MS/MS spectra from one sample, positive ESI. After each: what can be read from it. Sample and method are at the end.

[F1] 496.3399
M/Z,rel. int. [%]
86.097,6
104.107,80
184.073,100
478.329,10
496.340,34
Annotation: Fragments are those of a lysophosphatidylcholine. Mass fits LPC 16:0, C24H50NO7P, as [M+H]+. Branching and the place of the chain on the backbone are not determined. Elutes at 500 s.
Peak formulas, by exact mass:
- 496.340 = C24H51NO7P+ (precursor)
- 478.329 = C24H49NO6P+ loss of H2O
- 184.073 = C5H15NO4P+
- 104.107 = C5H14NO+
- 86.097 = C5H12N+

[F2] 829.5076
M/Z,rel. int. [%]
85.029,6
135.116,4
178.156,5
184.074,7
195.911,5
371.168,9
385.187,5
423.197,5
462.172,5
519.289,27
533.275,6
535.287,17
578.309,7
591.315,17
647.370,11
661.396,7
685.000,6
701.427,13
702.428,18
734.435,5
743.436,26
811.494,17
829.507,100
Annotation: Unassigned. Elutes at 507 s.

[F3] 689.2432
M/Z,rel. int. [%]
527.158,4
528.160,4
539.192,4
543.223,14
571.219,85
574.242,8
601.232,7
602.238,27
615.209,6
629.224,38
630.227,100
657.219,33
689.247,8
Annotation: No confident match or formula. Elutes at 493 s.

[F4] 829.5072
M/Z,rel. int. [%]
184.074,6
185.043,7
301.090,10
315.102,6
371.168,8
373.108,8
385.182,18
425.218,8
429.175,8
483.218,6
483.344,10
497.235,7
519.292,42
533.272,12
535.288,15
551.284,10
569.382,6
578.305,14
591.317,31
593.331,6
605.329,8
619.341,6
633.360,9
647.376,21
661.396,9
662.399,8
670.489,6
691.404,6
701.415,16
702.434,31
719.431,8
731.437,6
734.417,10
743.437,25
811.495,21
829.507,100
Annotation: No confident match or formula. Elutes at 506 s.

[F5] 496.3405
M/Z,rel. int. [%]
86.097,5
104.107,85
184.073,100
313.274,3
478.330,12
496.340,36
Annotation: LPC 16:0, C24H50NO7P, [M+H]+; lysophosphatidylcholine by its class-specific fragments. The spectrum gives chain length, not branching or attachment site. Elutes at 508 s.
Peak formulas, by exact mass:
- 496.340 = C24H51NO7P+ (precursor)
- 478.330 = C24H49NO6P+ loss of H2O
- 184.073 = C5H15NO4P+
- 104.107 = C5H14NO+
- 86.097 = C5H12N+

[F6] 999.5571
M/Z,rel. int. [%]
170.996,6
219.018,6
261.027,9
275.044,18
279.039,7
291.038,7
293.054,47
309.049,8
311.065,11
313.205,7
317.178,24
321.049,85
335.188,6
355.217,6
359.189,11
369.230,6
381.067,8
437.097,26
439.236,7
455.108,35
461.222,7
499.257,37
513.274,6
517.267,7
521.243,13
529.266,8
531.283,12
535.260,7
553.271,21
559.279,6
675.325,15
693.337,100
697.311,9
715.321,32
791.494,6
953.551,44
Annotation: No confident match or formula. Elutes at 508 s.

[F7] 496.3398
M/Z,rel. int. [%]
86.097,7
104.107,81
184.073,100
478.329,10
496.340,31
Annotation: Lipid: LPC 16:0 (C24H50NO7P, [M+H]+). Elutes at 503 s.
Peak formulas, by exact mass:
- 496.340 = C24H51NO7P+ (precursor)
- 478.329 = C24H49NO6P+ loss of H2O
- 184.073 = C5H15NO4P+
- 104.107 = C5H14NO+
- 86.097 = C5H12N+

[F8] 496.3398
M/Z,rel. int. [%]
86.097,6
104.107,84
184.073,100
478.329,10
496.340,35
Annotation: [M+H]+ of LPC 16:0, C24H50NO7P (rule-based lipid annotation). Branching and the place of the chain on the backbone are not determined. Elutes at 502 s.
Peak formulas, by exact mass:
- 496.340 = C24H51NO7P+ (precursor)
- 478.329 = C24H49NO6P+ loss of H2O
- 184.073 = C5H15NO4P+
- 104.107 = C5H14NO+
- 86.097 = C5H12N+

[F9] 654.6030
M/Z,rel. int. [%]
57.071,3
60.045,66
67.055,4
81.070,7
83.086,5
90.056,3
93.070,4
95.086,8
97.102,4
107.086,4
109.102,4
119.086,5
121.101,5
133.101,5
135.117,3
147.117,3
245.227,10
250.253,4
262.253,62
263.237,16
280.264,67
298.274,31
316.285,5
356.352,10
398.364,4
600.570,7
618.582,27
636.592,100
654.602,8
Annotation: Likely formula C40H79NO5 ([M+H]+, ion C40H80NO5+). Likely class: Sphingolipids. Elutes at 494 s.
Peak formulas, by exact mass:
- 654.602 = C40H80NO5+ (precursor)
- 636.592 = C40H78NO4+ loss of H2O
- 618.582 = C40H76NO3+ loss of 2 H2O
- 356.352 = C22H46NO2+
- 316.285 = C18H38NO3+
- 298.274 = C18H36NO2+
- 280.264 = C18H34NO+
- 263.237 = C18H31O+
- 262.253 = C18H32N+
- 245.227 = C18H29+
- 133.101 = C10H13+
- 121.101 = C9H13+
- 119.086 = C9H11+
- 109.102 = C8H13+
- 97.102 = C7H13+
- 95.086 = C7H11+
- 83.086 = C6H11+
- 81.070 = C6H9+
- 60.045 = C2H6NO+

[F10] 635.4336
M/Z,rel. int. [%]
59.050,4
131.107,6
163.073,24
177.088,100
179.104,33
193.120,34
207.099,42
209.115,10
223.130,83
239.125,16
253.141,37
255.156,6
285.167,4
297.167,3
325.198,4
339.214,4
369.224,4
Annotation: Unknown. Elutes at 489 s.

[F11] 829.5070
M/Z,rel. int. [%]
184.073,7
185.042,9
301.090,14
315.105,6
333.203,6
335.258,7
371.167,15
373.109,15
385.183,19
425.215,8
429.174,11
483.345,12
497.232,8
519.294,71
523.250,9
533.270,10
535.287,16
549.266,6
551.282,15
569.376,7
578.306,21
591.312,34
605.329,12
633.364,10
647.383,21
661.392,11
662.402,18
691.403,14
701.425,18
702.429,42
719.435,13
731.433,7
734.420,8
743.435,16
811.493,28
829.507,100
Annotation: No confident match or formula. Elutes at 505 s.

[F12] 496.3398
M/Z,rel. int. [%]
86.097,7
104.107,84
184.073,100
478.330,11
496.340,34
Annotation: Lipid: LPC 16:0 (C24H50NO7P, [M+H]+). Branching and the place of the chain on the backbone are not determined. Elutes at 506 s.
Peak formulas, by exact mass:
- 496.340 = C24H51NO7P+ (precursor)
- 478.330 = C24H49NO6P+ loss of H2O
- 184.073 = C5H15NO4P+
- 104.107 = C5H14NO+
- 86.097 = C5H12N+

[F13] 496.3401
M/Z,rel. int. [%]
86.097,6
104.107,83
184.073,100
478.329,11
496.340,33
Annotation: Level 3: LPC 16:0 | C24H50NO7P | [M+H]+. Branching and the place of the chain on the backbone are not determined. Elutes at 507 s.
Peak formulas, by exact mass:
- 496.340 = C24H51NO7P+ (precursor)
- 478.329 = C24H49NO6P+ loss of H2O
- 184.073 = C5H15NO4P+
- 104.107 = C5H14NO+
- 86.097 = C5H12N+

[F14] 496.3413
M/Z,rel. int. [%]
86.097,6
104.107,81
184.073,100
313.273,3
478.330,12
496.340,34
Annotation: Lipid: LPC 16:0 (C24H50NO7P, [M+H]+). Elutes at 509 s.
Peak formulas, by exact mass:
- 496.340 = C24H51NO7P+ (precursor)
- 478.330 = C24H49NO6P+ loss of H2O
- 184.073 = C5H15NO4P+
- 104.107 = C5H14NO+
- 86.097 = C5H12N+

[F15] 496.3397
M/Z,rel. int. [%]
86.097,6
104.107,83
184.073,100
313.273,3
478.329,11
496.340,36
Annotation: LPC 16:0, C24H50NO7P, [M+H]+; lysophosphatidylcholine by its class-specific fragments. Elutes at 504 s.
Peak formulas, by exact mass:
- 496.340 = C24H51NO7P+ (precursor)
- 478.329 = C24H49NO6P+ loss of H2O
- 184.073 = C5H15NO4P+
- 104.107 = C5H14NO+
- 86.097 = C5H12N+

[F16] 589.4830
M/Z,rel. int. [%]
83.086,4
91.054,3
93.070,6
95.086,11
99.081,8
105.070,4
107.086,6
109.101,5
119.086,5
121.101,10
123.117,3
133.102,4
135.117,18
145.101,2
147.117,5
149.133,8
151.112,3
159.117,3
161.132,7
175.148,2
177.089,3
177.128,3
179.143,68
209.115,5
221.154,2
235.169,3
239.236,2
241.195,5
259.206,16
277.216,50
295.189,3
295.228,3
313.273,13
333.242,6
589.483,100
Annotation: Ion formula C37H65O5+; adduct and structure open. Likely class: Glycerolipids. Elutes at 482 s.
Peak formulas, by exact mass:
- 589.483 = C37H65O5+ (precursor)
- 333.242 = C21H33O3+
- 313.273 = C19H37O3+
- 295.228 = C18H31O3+
- 277.216 = C18H29O2+
- 259.206 = C18H27O+
- 241.195 = C18H25+
- 235.169 = C15H23O2+
- 179.143 = C12H19O+
- 177.128 = C12H17O+
- 161.132 = C12H17+
- 149.133 = C11H17+
- 147.117 = C11H15+
- 135.117 = C10H15+
- 133.102 = C10H13+
- 121.101 = C9H13+
- 119.086 = C9H11+
- 109.101 = C8H13+
- 107.086 = C8H11+
- 105.070 = C8H9+
- 99.081 = C6H11O+
- 95.086 = C7H11+
- 93.070 = C7H9+
- 91.054 = C7H7+
- 83.086 = C6H11+

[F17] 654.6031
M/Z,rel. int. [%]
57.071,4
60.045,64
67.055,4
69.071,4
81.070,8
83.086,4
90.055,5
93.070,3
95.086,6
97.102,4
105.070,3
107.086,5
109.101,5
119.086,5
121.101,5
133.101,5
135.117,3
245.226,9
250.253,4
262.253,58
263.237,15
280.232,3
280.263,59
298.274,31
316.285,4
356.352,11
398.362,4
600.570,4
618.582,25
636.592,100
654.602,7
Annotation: Likely formula C40H79NO5 ([M+H]+, ion C40H80NO5+). Likely class: Sphingolipids. Elutes at 493 s.
Peak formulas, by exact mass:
- 654.602 = C40H80NO5+ (precursor)
- 636.592 = C40H78NO4+ loss of H2O
- 618.582 = C40H76NO3+ loss of 2 H2O
- 600.570 = C40H74NO2+ loss of 3 H2O
- 398.362 = C24H48NO3+
- 356.352 = C22H46NO2+
- 316.285 = C18H38NO3+
- 298.274 = C18H36NO2+
- 280.263 = C18H34NO+
- 263.237 = C18H31O+
- 262.253 = C18H32N+
- 245.226 = C18H29+
- 133.101 = C10H13+
- 121.101 = C9H13+
- 119.086 = C9H11+
- 109.101 = C8H13+
- 107.086 = C8H11+
- 95.086 = C7H11+
- 90.055 = C3H8NO2+
- 83.086 = C6H11+
- 81.070 = C6H9+
- 60.045 = C2H6NO+
- 57.071 = C4H9+

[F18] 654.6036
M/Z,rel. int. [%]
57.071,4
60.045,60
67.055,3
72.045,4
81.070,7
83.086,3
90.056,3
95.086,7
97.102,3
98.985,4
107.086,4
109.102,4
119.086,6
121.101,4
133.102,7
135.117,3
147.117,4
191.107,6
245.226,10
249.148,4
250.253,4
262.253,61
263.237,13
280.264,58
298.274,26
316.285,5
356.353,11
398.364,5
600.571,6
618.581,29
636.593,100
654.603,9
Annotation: Likely formula C40H79NO5 ([M+H]+, ion C40H80NO5+). Likely class: Sphingolipids. Elutes at 501 s.
Peak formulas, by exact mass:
- 654.603 = C40H80NO5+ (precursor)
- 636.593 = C40H78NO4+ loss of H2O
- 618.581 = C40H76NO3+ loss of 2 H2O
- 600.571 = C40H74NO2+ loss of 3 H2O
- 398.364 = C24H48NO3+
- 356.353 = C22H46NO2+
- 316.285 = C18H38NO3+
- 298.274 = C18H36NO2+
- 280.264 = C18H34NO+
- 263.237 = C18H31O+
- 262.253 = C18H32N+
- 249.148 = C15H21O3+
- 191.107 = C12H15O2+
- 133.102 = C10H13+
- 121.101 = C9H13+
- 119.086 = C9H11+
- 107.086 = C8H11+
- 95.086 = C7H11+
- 81.070 = C6H9+
- 60.045 = C2H6NO+

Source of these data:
Sample origin: Euthamia graminifolia
MS platform: Orbitrap Fusion
Sample: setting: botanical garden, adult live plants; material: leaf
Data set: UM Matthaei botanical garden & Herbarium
